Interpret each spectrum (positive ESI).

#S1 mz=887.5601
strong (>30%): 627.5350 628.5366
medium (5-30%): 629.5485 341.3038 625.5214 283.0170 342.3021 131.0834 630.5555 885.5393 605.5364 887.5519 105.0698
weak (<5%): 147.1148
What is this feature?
C47H84O13P+; most likely C47H83O13P as [M+H]+. No structure assigned. Likely class: Glycerophospholipids. Elutes at 426 s.
Peak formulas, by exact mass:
105.0698 C8H9+
341.3038 C21H41O3+
625.5214 C41H69O4+
627.5350 C41H71O4+
629.5485 C41H73O4+
887.5519 C47H84O13P+ precursor

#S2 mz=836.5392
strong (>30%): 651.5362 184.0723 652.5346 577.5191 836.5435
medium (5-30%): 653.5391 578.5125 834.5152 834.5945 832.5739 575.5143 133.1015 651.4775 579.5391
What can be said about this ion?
Lipid: PS 40:6 (C46H78NO10P, [M+H]+). Elutes at 448 s.
Peak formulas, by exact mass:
133.1015 C10H13+
577.5191 C37H69O4+
578.5125 C36H68NO4+
836.5435 C46H79NO10P+ precursor

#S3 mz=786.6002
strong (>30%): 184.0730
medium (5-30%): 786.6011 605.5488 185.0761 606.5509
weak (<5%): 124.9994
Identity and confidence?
Level 3: PC 36:2 | C44H84NO8P | [M+H]+. Elutes at 455 s.
Peak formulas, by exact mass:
124.9994 C2H6O4P+
184.0730 C5H15NO4P+
605.5488 C39H73O4+
786.6011 C44H85NO8P+ precursor

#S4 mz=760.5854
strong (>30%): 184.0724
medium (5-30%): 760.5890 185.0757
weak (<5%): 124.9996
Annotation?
C42H83NO8P+; most likely C42H82NO8P as [M+H]+. No structure assigned. Likely class: Glycerophospholipids. Elutes at 456 s.
Peak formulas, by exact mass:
124.9996 C2H6O4P+
184.0724 C5H15NO4P+
760.5890 C42H83NO8P+ precursor

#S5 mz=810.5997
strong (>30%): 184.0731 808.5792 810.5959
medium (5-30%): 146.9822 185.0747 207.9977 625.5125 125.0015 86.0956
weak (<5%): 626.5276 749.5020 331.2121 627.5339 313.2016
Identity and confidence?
C46H85NO8P+; most likely C46H84NO8P as [M+H]+. No structure assigned. Likely class: Glycerophospholipids. Elutes at 464 s.
Peak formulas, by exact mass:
86.0956 C5H12N+
184.0731 C5H15NO4P+
625.5125 C34H74O7P+
627.5339 C41H71O4+
810.5959 C46H85NO8P+ precursor

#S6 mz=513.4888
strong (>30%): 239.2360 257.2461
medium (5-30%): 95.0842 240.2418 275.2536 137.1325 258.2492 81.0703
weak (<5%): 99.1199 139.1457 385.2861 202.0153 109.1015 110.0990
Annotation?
Composition C32H65O4+; not identified further. Elutes at 466 s.
Peak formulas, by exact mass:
81.0703 C6H9+
95.0842 C7H11+
109.1015 C8H13+
137.1325 C10H17+
239.2360 C16H31O+
257.2461 C16H33O2+

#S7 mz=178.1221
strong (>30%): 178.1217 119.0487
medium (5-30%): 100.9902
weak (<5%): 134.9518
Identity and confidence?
Composition C11H16NO+; not identified further. Elutes at 472 s.
Peak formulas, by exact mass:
119.0487 C8H7O+ loss of C3H9N
178.1217 C11H16NO+ precursor

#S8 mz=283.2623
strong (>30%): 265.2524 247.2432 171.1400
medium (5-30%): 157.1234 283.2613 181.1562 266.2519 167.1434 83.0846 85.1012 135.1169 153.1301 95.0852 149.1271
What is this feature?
Composition C18H35O2+; not identified further. Elutes at 480 s.
Peak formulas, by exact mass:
83.0846 C6H11+
85.1012 C6H13+
95.0852 C7H11+
135.1169 C10H15+
167.1434 C11H19O+
247.2432 C18H31+ loss of 2 H2O
265.2524 C18H33O+ loss of H2O
283.2613 C18H35O2+ precursor
Candidates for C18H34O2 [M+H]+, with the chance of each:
5-tetradecyloxolan-2-one, CCCCCCCCCCCCCCC1CCC(=O)O1, p=16%
other, p=84%

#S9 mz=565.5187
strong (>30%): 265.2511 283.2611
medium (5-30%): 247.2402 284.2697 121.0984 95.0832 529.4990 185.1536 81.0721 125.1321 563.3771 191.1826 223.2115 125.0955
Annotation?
Composition C36H69O4+; not identified further. Elutes at 482 s.
Peak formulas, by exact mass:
125.0955 C8H13O+
125.1321 C9H17+
185.1536 C11H21O2+
247.2402 C18H31+
265.2511 C18H33O+
283.2611 C18H35O2+
529.4990 C36H65O2+ loss of 2 H2O

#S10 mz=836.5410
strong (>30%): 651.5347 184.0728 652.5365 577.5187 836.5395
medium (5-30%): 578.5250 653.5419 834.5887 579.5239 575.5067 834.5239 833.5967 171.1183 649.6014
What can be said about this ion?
phosphatidylserine; PS 40:6; C46H78NO10P; [M+H]+. Elutes at 490 s.
Peak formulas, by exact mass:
577.5187 C37H69O4+
836.5395 C46H79NO10P+ precursor

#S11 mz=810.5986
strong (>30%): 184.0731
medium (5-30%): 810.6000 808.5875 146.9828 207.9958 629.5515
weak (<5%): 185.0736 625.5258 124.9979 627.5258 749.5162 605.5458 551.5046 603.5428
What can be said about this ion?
C46H85NO8P+; most likely C46H84NO8P as [M+H]+. No structure assigned. Likely class: Glycerophospholipids. Elutes at 491 s.
Peak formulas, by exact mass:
146.9828 C4H4O4P+
184.0731 C5H15NO4P+
810.6000 C46H85NO8P+ precursor

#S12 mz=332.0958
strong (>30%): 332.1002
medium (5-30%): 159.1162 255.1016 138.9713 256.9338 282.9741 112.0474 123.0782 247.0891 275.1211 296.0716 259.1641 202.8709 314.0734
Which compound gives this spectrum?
Unassigned. Elutes at 498 s.

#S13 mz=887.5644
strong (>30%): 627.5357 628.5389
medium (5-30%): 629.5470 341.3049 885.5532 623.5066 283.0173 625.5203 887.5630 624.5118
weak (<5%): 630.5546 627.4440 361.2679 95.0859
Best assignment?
C47H84O13P+; most likely C47H83O13P as [M+H]+. No structure assigned. Likely class: Glycerophospholipids. Elutes at 498 s.
Peak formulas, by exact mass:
341.3049 C21H41O3+
625.5203 C41H69O4+
627.5357 C41H71O4+
629.5470 C41H73O4+
887.5630 C47H84O13P+ precursor

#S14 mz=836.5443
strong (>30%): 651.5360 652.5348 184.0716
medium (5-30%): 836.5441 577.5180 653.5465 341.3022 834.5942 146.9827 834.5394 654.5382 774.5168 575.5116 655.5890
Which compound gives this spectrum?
C46H79NO10P+; most likely C46H78NO10P as [M+H]+. No structure assigned. Likely class: Glycerophospholipids. Elutes at 525 s.
Peak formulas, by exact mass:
146.9827 C4H4O4P+
184.0716 C5H15NO4P+
341.3022 C21H41O3+
577.5180 C37H69O4+
653.5465 C43H73O4+

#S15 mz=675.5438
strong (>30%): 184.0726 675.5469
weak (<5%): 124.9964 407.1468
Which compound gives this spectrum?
Lipid: SM 32:1;O2 (C37H75N2O6P, [M+H]+). Elutes at 546 s.
Peak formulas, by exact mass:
184.0726 C5H15NO4P+
675.5469 C37H76N2O6P+ precursor

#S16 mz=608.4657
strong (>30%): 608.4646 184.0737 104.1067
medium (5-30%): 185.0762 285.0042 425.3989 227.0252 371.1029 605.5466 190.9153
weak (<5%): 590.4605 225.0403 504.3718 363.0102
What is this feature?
Lipid: LPC 24:0 (C32H66NO7P, [M+H]+). Elutes at 558 s.
Peak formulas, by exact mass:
104.1067 C5H14NO+
184.0737 C5H15NO4P+
425.3989 C27H53O3+
608.4646 C32H67NO7P+ precursor

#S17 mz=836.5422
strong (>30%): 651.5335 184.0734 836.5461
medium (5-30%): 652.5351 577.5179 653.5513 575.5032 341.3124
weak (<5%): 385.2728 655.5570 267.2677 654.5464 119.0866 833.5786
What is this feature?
C46H79NO10P+; most likely C46H78NO10P as [M+H]+. No structure assigned. Likely class: Glycerophospholipids. Elutes at 558 s.
Peak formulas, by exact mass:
184.0734 C5H15NO4P+
267.2677 C18H35O+
575.5032 C37H67O4+
577.5179 C37H69O4+
653.5513 C43H73O4+

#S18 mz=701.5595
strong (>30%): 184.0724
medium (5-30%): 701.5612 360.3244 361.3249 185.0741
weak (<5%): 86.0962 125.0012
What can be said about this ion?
[M+H]+ of SM 34:2;O2, C39H77N2O6P (rule-based lipid annotation). Elutes at 563 s.
Peak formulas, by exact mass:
184.0724 C5H15NO4P+
360.3244 C24H42NO+
701.5612 C39H78N2O6P+ precursor

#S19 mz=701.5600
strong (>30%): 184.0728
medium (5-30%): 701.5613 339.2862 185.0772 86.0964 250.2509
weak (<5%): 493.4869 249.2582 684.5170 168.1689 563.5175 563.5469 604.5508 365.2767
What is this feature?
sphingomyelin; SM 34:2;O2; C39H77N2O6P; [M+H]+. Elutes at 594 s.
Peak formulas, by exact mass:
86.0964 C5H12N+
184.0728 C5H15NO4P+
250.2509 C17H32N+
339.2862 C21H39O3+
701.5613 C39H78N2O6P+ precursor

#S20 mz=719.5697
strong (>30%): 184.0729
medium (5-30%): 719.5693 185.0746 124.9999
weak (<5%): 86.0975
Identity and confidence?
C39H80N2O7P+; most likely C39H79N2O7P as [M+H]+. No structure assigned. Elutes at 599 s.
Peak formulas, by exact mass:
124.9999 C2H6O4P+
184.0729 C5H15NO4P+
719.5693 C39H80N2O7P+ precursor

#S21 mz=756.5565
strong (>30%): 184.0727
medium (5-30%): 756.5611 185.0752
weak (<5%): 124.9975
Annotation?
Fragments are those of a phosphatidylcholine. Mass fits PC 34:3, C42H78NO8P, as [M+H]+. Elutes at 604 s.
Peak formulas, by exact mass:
184.0727 C5H15NO4P+

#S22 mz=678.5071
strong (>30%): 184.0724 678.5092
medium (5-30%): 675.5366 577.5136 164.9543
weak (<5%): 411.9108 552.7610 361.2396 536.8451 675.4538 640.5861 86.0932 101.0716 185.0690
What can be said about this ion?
[M+H]+ of PC 28:0, C36H72NO8P (rule-based lipid annotation). Elutes at 624 s.
Peak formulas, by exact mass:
184.0724 C5H15NO4P+
678.5092 C36H73NO8P+ precursor

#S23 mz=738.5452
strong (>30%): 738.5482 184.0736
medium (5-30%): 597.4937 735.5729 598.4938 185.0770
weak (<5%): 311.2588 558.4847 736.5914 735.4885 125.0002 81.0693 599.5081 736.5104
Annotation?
[M+H]+ of PC O-34:5, C42H76NO7P (rule-based lipid annotation). Elutes at 626 s.
Peak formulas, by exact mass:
81.0693 C6H9+
125.0002 C2H6O4P+
184.0736 C5H15NO4P+
311.2588 C19H35O3+
558.4847 C36H64NO3+
598.4938 C35H69NO4P+
738.5482 C42H77NO7P+ precursor

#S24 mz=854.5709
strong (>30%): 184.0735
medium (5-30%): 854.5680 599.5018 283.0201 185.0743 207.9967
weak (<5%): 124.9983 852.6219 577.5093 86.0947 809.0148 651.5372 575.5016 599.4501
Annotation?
PC 42:10, C50H80NO8P, [M+H]+; phosphatidylcholine by its class-specific fragments. Elutes at 627 s.
Peak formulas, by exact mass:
184.0735 C5H15NO4P+
599.5018 C39H67O4+
854.5680 C50H81NO8P+ precursor

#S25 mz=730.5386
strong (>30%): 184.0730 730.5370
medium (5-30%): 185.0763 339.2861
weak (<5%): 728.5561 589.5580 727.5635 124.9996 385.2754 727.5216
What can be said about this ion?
Level 3: PC 32:2 | C40H76NO8P | [M+H]+. Elutes at 653 s.
Peak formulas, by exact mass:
184.0730 C5H15NO4P+
339.2861 C21H39O3+
730.5370 C40H77NO8P+ precursor

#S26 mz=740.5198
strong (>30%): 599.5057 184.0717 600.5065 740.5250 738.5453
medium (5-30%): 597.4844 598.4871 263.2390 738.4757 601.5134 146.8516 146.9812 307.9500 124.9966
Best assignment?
Composition C41H75NO8P+; not identified further. Likely class: Glycerophospholipids. Elutes at 653 s.
Peak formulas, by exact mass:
184.0717 C5H15NO4P+
599.5057 C39H67O4+
740.5250 C41H75NO8P+ precursor

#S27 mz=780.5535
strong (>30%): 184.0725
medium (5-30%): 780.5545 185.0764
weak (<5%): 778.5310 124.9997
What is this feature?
PC 36:5, C44H78NO8P, [M+H]+; phosphatidylcholine by its class-specific fragments. Elutes at 666 s.
Peak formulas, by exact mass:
124.9997 C2H6O4P+
184.0725 C5H15NO4P+
780.5545 C44H79NO8P+ precursor

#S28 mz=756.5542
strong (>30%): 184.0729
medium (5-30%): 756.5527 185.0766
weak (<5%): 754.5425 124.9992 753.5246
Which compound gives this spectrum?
phosphatidylcholine; PC 34:3; C42H78NO8P; [M+H]+. Elutes at 667 s.
Peak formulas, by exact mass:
184.0729 C5H15NO4P+
756.5527 C42H79NO8P+ precursor

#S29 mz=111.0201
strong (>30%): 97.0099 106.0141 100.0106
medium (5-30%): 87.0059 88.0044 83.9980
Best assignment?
No confident match or formula. Elutes at 684 s.

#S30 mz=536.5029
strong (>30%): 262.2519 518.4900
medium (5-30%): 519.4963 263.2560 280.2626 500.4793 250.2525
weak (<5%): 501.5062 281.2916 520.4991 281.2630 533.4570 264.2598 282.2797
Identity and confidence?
C34H66NO3+; most likely C34H65NO3 as [M+H]+. No structure assigned. Likely class: Sphingolipids. Elutes at 693 s.
Peak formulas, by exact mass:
250.2525 C17H32N+
262.2519 C18H32N+
280.2626 C18H34NO+
500.4793 C34H62NO+ loss of 2 H2O
518.4900 C34H64NO2+ loss of H2O

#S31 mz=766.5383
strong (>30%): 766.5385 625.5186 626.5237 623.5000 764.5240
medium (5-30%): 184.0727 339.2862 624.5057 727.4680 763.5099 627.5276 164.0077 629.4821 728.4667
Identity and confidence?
Composition C43H77NO8P+; not identified further. Likely class: Glycerophospholipids. Elutes at 694 s.
Peak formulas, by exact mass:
184.0727 C5H15NO4P+
339.2862 C21H39O3+
625.5186 C41H69O4+
626.5237 C37H73NO4P+
766.5385 C43H77NO8P+ precursor

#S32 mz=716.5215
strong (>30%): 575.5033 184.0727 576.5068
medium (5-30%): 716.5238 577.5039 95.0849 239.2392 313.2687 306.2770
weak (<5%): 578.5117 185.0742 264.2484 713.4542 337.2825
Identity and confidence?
Composition C39H75NO8P+; not identified further. Likely class: Glycerophospholipids. Elutes at 707 s.
Peak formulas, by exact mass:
95.0849 C7H11+
184.0727 C5H15NO4P+
306.2770 C20H36NO+
575.5033 C37H67O4+
578.5117 C36H68NO4+
716.5238 C39H75NO8P+ precursor

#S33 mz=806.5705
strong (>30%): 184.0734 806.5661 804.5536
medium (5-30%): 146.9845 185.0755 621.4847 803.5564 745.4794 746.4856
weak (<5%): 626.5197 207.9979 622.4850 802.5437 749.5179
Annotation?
C46H81NO8P+; most likely C46H80NO8P as [M+H]+. No structure assigned. Likely class: Glycerophospholipids. Elutes at 712 s.
Peak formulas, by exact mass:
146.9845 C4H4O4P+
184.0734 C5H15NO4P+
806.5661 C46H81NO8P+ precursor

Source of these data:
Organism: Mus musculus
Mass spectrometer: maXis
Study: CalTech murine model autism study
Tags: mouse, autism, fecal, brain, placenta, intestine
